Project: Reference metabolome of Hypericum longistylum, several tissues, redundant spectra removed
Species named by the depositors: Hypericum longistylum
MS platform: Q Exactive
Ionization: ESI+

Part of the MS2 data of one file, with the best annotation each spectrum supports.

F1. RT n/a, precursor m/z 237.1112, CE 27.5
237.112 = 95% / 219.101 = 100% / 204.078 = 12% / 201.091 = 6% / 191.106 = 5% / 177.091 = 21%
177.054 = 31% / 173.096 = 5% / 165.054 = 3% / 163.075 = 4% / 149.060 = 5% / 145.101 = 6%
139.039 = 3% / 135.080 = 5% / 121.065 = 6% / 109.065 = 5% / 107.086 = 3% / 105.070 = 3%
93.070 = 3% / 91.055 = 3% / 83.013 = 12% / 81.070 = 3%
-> Ion C13H17O4+, likely [M+H]+ of C13H16O4; structure open. (p = 0.97).
Fragment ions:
- 237.112 C13H17O4+ (precursor)
- 219.101 C13H15O3+ (H2O lost)
- 204.078 C12H12O3+•
- 201.091 C13H13O2+ (2 H2O lost)
- 191.106 C12H15O2+ (CH2O2 lost)
- 177.091 C11H13O2+ (C2H4O2 lost)
- 177.054 C10H9O3+ (C3H8O lost)
- 173.096 C12H13O+ (CH2O2 + H2O lost)
- 163.075 C10H11O2+ (C3H6O2 lost)
- 149.060 C9H9O2+ (C4H8O2 lost)
- 145.101 C11H13+ (C2H4O4 lost)
- 135.080 C9H11O+
- 121.065 C8H9O+
- 109.065 C7H9O+
- 83.013 C4H3O2+

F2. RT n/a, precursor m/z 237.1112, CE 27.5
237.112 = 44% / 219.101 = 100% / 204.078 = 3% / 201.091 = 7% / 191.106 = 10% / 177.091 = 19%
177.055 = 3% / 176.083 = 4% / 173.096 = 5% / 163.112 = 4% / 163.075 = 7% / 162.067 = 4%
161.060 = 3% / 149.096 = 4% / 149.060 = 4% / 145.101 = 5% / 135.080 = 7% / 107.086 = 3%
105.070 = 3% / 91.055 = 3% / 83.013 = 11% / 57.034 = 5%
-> Ion C13H17O4+, likely [M+H]+ of C13H16O4; structure open. (p = 0.97).
Fragment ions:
- 237.112 C13H17O4+ (precursor)
- 219.101 C13H15O3+ (H2O lost)
- 201.091 C13H13O2+ (2 H2O lost)
- 191.106 C12H15O2+ (CH2O2 lost)
- 177.091 C11H13O2+ (C2H4O2 lost)
- 173.096 C12H13O+ (CH2O2 + H2O lost)
- 163.075 C10H11O2+ (C3H6O2 lost)
- 149.096 C10H13O+ (C3H4O3 lost)
- 145.101 C11H13+ (C2H4O4 lost)
- 135.080 C9H11O+
- 83.013 C4H3O2+
- 57.034 C3H5O+

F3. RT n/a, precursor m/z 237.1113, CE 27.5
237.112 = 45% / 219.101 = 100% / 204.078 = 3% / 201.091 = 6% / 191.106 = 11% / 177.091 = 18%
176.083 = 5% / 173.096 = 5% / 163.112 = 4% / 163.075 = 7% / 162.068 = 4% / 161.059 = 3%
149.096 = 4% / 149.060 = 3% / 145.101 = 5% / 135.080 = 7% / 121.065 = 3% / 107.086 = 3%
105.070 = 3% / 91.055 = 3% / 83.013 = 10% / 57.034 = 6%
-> Ion C13H17O4+, likely [M+H]+ of C13H16O4; structure open. (p = 0.97).
Fragment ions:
- 237.112 C13H17O4+ (precursor)
- 219.101 C13H15O3+ (H2O lost)
- 201.091 C13H13O2+ (2 H2O lost)
- 191.106 C12H15O2+ (CH2O2 lost)
- 177.091 C11H13O2+ (C2H4O2 lost)
- 173.096 C12H13O+ (CH2O2 + H2O lost)
- 163.075 C10H11O2+ (C3H6O2 lost)
- 149.096 C10H13O+ (C3H4O3 lost)
- 145.101 C11H13+ (C2H4O4 lost)
- 135.080 C9H11O+
- 83.013 C4H3O2+
- 57.034 C3H5O+

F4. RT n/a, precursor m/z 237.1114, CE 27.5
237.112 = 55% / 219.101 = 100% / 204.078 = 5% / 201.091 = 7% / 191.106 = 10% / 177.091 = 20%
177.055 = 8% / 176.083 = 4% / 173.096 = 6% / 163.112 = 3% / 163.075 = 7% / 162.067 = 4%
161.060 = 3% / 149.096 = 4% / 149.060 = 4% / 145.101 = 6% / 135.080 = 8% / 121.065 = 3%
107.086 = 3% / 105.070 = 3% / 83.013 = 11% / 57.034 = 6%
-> Ion C13H17O4+, likely [M+H]+ of C13H16O4; structure open. (p = 0.97).
Fragment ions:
- 237.112 C13H17O4+ (precursor)
- 219.101 C13H15O3+ (H2O lost)
- 201.091 C13H13O2+ (2 H2O lost)
- 191.106 C12H15O2+ (CH2O2 lost)
- 177.091 C11H13O2+ (C2H4O2 lost)
- 177.055 C10H9O3+ (C3H8O lost)
- 173.096 C12H13O+ (CH2O2 + H2O lost)
- 163.075 C10H11O2+ (C3H6O2 lost)
- 145.101 C11H13+ (C2H4O4 lost)
- 135.080 C9H11O+
- 83.013 C4H3O2+
- 57.034 C3H5O+

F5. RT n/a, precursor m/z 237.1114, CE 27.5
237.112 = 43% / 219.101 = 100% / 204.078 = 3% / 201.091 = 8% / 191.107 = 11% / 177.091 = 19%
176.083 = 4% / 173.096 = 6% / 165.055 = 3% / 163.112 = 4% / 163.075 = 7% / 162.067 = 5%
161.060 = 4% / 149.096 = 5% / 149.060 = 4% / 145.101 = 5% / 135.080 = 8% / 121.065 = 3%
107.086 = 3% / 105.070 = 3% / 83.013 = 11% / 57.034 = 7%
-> Ion C13H17O4+, likely [M+H]+ of C13H16O4; structure open. (p = 0.97).
Fragment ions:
- 237.112 C13H17O4+ (precursor)
- 219.101 C13H15O3+ (H2O lost)
- 201.091 C13H13O2+ (2 H2O lost)
- 191.107 C12H15O2+ (CH2O2 lost)
- 177.091 C11H13O2+ (C2H4O2 lost)
- 173.096 C12H13O+ (CH2O2 + H2O lost)
- 163.075 C10H11O2+ (C3H6O2 lost)
- 149.096 C10H13O+ (C3H4O3 lost)
- 145.101 C11H13+ (C2H4O4 lost)
- 135.080 C9H11O+
- 83.013 C4H3O2+
- 57.034 C3H5O+

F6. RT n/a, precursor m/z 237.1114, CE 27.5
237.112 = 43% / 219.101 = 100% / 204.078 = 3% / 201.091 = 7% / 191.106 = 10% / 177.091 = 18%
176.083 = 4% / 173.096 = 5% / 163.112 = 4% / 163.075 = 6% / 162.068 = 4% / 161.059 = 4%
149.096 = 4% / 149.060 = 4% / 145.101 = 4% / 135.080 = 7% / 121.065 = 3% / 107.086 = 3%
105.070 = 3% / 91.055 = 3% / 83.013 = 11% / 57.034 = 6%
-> Ion C13H17O4+, likely [M+H]+ of C13H16O4; structure open. (p = 0.97).
Fragment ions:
- 237.112 C13H17O4+ (precursor)
- 219.101 C13H15O3+ (H2O lost)
- 201.091 C13H13O2+ (2 H2O lost)
- 191.106 C12H15O2+ (CH2O2 lost)
- 177.091 C11H13O2+ (C2H4O2 lost)
- 173.096 C12H13O+ (CH2O2 + H2O lost)
- 163.075 C10H11O2+ (C3H6O2 lost)
- 149.096 C10H13O+ (C3H4O3 lost)
- 145.101 C11H13+ (C2H4O4 lost)
- 135.080 C9H11O+
- 83.013 C4H3O2+
- 57.034 C3H5O+

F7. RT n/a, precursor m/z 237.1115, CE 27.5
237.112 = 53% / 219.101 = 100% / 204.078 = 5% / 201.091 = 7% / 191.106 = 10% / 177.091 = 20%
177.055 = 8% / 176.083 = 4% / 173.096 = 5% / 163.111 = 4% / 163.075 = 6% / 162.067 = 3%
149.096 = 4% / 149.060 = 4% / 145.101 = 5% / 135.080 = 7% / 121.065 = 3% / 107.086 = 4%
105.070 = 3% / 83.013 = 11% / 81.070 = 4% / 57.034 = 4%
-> Ion C13H17O4+, likely [M+H]+ of C13H16O4; structure open. (p = 0.97).
Fragment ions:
- 237.112 C13H17O4+ (precursor)
- 219.101 C13H15O3+ (H2O lost)
- 201.091 C13H13O2+ (2 H2O lost)
- 191.106 C12H15O2+ (CH2O2 lost)
- 177.091 C11H13O2+ (C2H4O2 lost)
- 177.055 C10H9O3+ (C3H8O lost)
- 173.096 C12H13O+ (CH2O2 + H2O lost)
- 163.075 C10H11O2+ (C3H6O2 lost)
- 145.101 C11H13+ (C2H4O4 lost)
- 135.080 C9H11O+
- 107.086 C8H11+
- 83.013 C4H3O2+
- 57.034 C3H5O+

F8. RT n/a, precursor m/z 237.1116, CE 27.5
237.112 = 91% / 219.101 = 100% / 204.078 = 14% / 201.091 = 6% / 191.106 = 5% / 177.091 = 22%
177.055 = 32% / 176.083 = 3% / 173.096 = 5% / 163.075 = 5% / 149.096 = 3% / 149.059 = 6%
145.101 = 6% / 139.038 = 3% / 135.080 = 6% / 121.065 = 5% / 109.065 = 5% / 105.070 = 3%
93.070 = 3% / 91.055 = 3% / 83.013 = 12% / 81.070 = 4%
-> Ion C13H17O4+, likely [M+H]+ of C13H16O4; structure open. (p = 0.97).
Fragment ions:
- 237.112 C13H17O4+ (precursor)
- 219.101 C13H15O3+ (H2O lost)
- 204.078 C12H12O3+•
- 201.091 C13H13O2+ (2 H2O lost)
- 191.106 C12H15O2+ (CH2O2 lost)
- 177.091 C11H13O2+ (C2H4O2 lost)
- 177.055 C10H9O3+ (C3H8O lost)
- 173.096 C12H13O+ (CH2O2 + H2O lost)
- 163.075 C10H11O2+ (C3H6O2 lost)
- 149.059 C9H9O2+ (C4H8O2 lost)
- 145.101 C11H13+ (C2H4O4 lost)
- 135.080 C9H11O+
- 121.065 C8H9O+
- 109.065 C7H9O+
- 83.013 C4H3O2+

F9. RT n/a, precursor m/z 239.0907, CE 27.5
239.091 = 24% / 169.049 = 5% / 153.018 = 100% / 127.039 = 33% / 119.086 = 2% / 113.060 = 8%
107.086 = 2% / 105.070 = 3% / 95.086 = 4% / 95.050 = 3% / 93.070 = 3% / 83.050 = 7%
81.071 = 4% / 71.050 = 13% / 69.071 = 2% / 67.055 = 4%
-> Ion C12H15O5+, likely [M+H]+ of C12H14O5; structure open. (p = 0.85).
Structure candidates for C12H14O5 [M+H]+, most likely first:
- 2,5,7-trihydroxy-2-propan-2-yl-3H-chromen-4-one, CC(C)C1(O)CC(=O)c2c(O)cc(O)cc2O1, p=0.13
- 1-(4-hydroxy-6-oxopyran-2-yl)heptane-2,4-dione, CCCC(=O)CC(=O)Cc1cc(O)cc(=O)o1, p=0.05
- none of these, p=0.82
Fragment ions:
- 239.091 C12H15O5+ (precursor)
- 169.049 C8H9O4+ (C4H6O lost)
- 153.018 C7H5O4+ (C5H10O lost)
- 127.039 C6H7O3+
- 113.060 C6H9O2+
- 83.050 C5H7O+
- 81.071 C6H9+
- 71.050 C4H7O+

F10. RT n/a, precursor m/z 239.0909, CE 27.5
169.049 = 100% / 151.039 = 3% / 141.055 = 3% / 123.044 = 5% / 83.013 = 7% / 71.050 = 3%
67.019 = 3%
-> Ion C12H15O5+, likely [M+H]+ of C12H14O5; structure open. (p = 0.95).
Fragment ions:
- 169.049 C8H9O4+ (C4H6O lost)
- 123.044 C7H7O2+
- 83.013 C4H3O2+

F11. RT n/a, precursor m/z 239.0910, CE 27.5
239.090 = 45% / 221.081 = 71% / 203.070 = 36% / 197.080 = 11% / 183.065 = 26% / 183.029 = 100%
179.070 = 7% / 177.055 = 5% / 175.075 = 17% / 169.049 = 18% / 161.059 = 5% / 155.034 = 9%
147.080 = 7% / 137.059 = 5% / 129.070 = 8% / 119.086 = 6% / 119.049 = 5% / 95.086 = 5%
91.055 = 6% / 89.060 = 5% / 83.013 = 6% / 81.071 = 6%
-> Ion C12H15O5+, likely [M+H]+ of C12H14O5; structure open. (p = 0.91).
Fragment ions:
- 239.090 C12H15O5+ (precursor)
- 221.081 C12H13O4+ (H2O lost)
- 203.070 C12H11O3+ (2 H2O lost)
- 197.080 C10H13O4+ (C2H2O lost)
- 183.065 C9H11O4+ (C3H4O lost)
- 183.029 C8H7O5+ (C4H8 lost)
- 179.070 C10H11O3+ (C2H4O2 lost)
- 177.055 C10H9O3+ (C2H6O2 lost)
- 175.075 C11H11O2+ (CH2O2 + H2O lost)
- 169.049 C8H9O4+ (C4H6O lost)
- 161.059 C10H9O2+ (C2H6O3 lost)
- 155.034 C7H7O4+ (C5H8O lost)
- 147.080 C10H11O+ (C2H4O4 lost)
- 137.059 C8H9O2+
- 129.070 C10H9+
- 119.086 C9H11+
- 119.049 C8H7O+
- 95.086 C7H11+
- 91.055 C7H7+
- 89.060 C4H9O2+
- 83.013 C4H3O2+
- 81.071 C6H9+

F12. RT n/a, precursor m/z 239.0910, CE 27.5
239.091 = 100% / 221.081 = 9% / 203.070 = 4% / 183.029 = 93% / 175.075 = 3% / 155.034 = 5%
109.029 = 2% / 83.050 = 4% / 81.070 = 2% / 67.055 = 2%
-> Ion C12H15O5+, likely [M+H]+ of C12H14O5; structure open. (p = 0.92).
Fragment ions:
- 239.091 C12H15O5+ (precursor)
- 221.081 C12H13O4+ (H2O lost)
- 183.029 C8H7O5+ (C4H8 lost)
- 155.034 C7H7O4+ (C5H8O lost)
- 83.050 C5H7O+

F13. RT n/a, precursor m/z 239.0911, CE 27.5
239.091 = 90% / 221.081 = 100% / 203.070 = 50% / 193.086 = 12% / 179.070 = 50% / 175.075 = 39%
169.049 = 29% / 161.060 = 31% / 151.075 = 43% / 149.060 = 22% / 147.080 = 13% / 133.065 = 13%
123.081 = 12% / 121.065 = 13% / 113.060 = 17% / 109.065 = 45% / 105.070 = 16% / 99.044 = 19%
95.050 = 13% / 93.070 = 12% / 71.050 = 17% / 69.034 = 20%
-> Ion C12H15O5+, likely [M+H]+ of C12H14O5; structure open. (p = 0.84).
Structure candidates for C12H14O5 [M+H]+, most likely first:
- 7,8a-dihydroxy-3,5,7-trimethyl-1H-isochromene-6,8-dione, CC1=CC2=C(C)C(=O)C(C)(O)C(=O)C2(O)CO1, p=0.16
- CC12OC3OC4OC5OC(C)(O1)C1C5C4C3C12, p=0.15
- trichodion, CC=CC1OC2=C(C(=O)CC(C)O2)C(=O)C1O, p=0.05
- none of these, p=0.64
Fragment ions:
- 239.091 C12H15O5+ (precursor)
- 221.081 C12H13O4+ (H2O lost)
- 203.070 C12H11O3+ (2 H2O lost)
- 193.086 C11H13O3+ (CH2O2 lost)
- 179.070 C10H11O3+ (C2H4O2 lost)
- 175.075 C11H11O2+ (CH2O2 + H2O lost)
- 169.049 C8H9O4+ (C4H6O lost)
- 161.060 C10H9O2+ (C2H6O3 lost)
- 151.075 C9H11O2+ (C3H4O3 lost)
- 149.060 C9H9O2+ (C3H6O3 lost)
- 147.080 C10H11O+ (C2H4O4 lost)
- 133.065 C9H9O+
- 123.081 C8H11O+
- 121.065 C8H9O+
- 113.060 C6H9O2+
- 109.065 C7H9O+
- 105.070 C8H9+
- 99.044 C5H7O2+
- 95.050 C6H7O+
- 93.070 C7H9+
- 71.050 C4H7O+
- 69.034 C4H5O+

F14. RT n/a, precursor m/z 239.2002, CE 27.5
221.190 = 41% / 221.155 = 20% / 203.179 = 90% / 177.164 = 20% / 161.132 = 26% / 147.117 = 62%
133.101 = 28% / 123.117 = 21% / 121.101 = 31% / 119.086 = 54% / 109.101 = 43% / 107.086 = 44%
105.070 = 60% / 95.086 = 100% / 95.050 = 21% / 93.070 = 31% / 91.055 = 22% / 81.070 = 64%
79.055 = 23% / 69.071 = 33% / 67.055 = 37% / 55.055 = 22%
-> Ion C15H27O2+, likely [M+H]+ of C15H26O2; structure open. Class: Prenol lipids. (p = 0.95).
Fragment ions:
- 221.190 C15H25O+ (H2O lost)
- 203.179 C15H23+ (2 H2O lost)
- 177.164 C13H21+ (C2H6O2 lost)
- 161.132 C12H17+ (C3H10O2 lost)
- 123.117 C9H15+
- 121.101 C9H13+
- 119.086 C9H11+
- 109.101 C8H13+
- 107.086 C8H11+
- 105.070 C8H9+
- 95.086 C7H11+
- 95.050 C6H7O+
- 93.070 C7H9+
- 91.055 C7H7+
- 81.070 C6H9+
- 79.055 C6H7+
- 69.071 C5H9+
- 67.055 C5H7+
- 55.055 C4H7+

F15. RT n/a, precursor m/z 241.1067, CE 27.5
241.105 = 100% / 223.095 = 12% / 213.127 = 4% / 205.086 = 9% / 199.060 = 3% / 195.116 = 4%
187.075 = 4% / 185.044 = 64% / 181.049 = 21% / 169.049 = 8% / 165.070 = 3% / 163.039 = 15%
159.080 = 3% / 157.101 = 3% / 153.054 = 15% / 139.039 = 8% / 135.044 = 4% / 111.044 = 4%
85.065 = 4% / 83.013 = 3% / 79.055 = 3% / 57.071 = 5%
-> Unknown.

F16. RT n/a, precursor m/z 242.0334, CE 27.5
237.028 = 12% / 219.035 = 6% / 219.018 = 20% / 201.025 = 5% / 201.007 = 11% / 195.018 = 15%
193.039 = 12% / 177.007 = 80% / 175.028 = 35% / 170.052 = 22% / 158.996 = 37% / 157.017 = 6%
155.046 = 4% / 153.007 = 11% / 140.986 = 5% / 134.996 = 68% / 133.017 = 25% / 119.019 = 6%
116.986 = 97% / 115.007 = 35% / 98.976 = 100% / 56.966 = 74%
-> No annotation.

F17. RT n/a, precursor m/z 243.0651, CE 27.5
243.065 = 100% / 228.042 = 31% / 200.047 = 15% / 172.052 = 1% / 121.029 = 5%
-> Ion C14H11O4+, likely [M+H]+ of C14H10O4; structure open. (p = 0.99).
Fragment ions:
- 243.065 C14H11O4+ (precursor)
- 228.042 C13H8O4+•
- 200.047 C12H8O3+•
- 121.029 C7H5O2+

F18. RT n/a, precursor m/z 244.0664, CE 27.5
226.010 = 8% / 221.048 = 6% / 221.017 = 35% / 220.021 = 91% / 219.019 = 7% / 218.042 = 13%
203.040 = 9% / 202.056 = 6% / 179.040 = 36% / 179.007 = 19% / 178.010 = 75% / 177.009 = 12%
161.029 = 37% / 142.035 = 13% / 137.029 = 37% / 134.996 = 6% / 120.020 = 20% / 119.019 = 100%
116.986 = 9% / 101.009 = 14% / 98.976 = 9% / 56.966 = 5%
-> Unknown.

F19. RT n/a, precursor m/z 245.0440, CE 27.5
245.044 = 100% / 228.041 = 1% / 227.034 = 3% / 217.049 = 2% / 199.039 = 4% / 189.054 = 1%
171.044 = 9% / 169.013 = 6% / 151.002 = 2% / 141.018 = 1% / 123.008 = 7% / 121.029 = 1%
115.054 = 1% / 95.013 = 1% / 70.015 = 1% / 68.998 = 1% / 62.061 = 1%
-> Ion C13H9O5+, likely [M+H]+ of C13H8O5; structure open. Class: Benzopyrans. (p = 0.99).
Fragment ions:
- 245.044 C13H9O5+ (precursor)
- 227.034 C13H7O4+ (H2O lost)
- 217.049 C12H9O4+ (CO lost)
- 199.039 C12H7O3+ (CH2O2 lost)
- 189.054 C11H9O3+ (C2O2 lost)
- 171.044 C11H7O2+ (C2H2O3 lost)
- 169.013 C7H5O5+ (C6H4 lost)
- 141.018 C6H5O4+
- 121.029 C7H5O2+
- 115.054 C9H7+
- 95.013 C5H3O2+
- 68.998 C3HO2+

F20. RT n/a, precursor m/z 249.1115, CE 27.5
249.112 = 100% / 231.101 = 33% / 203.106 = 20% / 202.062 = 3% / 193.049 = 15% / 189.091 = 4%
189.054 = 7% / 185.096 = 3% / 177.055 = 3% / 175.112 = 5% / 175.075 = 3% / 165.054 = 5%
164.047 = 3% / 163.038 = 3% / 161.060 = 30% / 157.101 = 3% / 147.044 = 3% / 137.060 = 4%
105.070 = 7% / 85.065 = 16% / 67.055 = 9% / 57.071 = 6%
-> Ion C14H17O4+, likely [M+H]+ of C14H16O4; structure open. (p = 0.80).
Structure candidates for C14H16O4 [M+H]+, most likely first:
- 3-butyl-7-hydroxy-7-methylisochromene-6,8-dione, CCCCC1=CC2=CC(=O)C(C)(O)C(=O)C2=CO1, p=0.18
- none of these, p=0.82
Fragment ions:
- 249.112 C14H17O4+ (precursor)
- 231.101 C14H15O3+ (H2O lost)
- 203.106 C13H15O2+ (CH2O2 lost)
- 193.049 C10H9O4+ (C4H8 lost)
- 189.091 C12H13O2+ (C2H4O2 lost)
- 189.054 C11H9O3+ (C3H8O lost)
- 185.096 C13H13O+ (CH2O2 + H2O lost)
- 177.055 C10H9O3+ (C4H8O lost)
- 175.112 C12H15O+ (C2H2O3 lost)
- 175.075 C11H11O2+ (C3H6O2 lost)
- 165.054 C9H9O3+ (C5H8O lost)
- 164.047 C9H8O3+•
- 163.038 C9H7O3+ (C5H10O lost)
- 161.060 C10H9O2+ (C4H8O2 lost)
- 157.101 C12H13+ (C2H4O4 lost)
- 147.044 C9H7O2+
- 137.060 C8H9O2+
- 105.070 C8H9+
- 85.065 C5H9O+
- 67.055 C5H7+
- 57.071 C4H9+
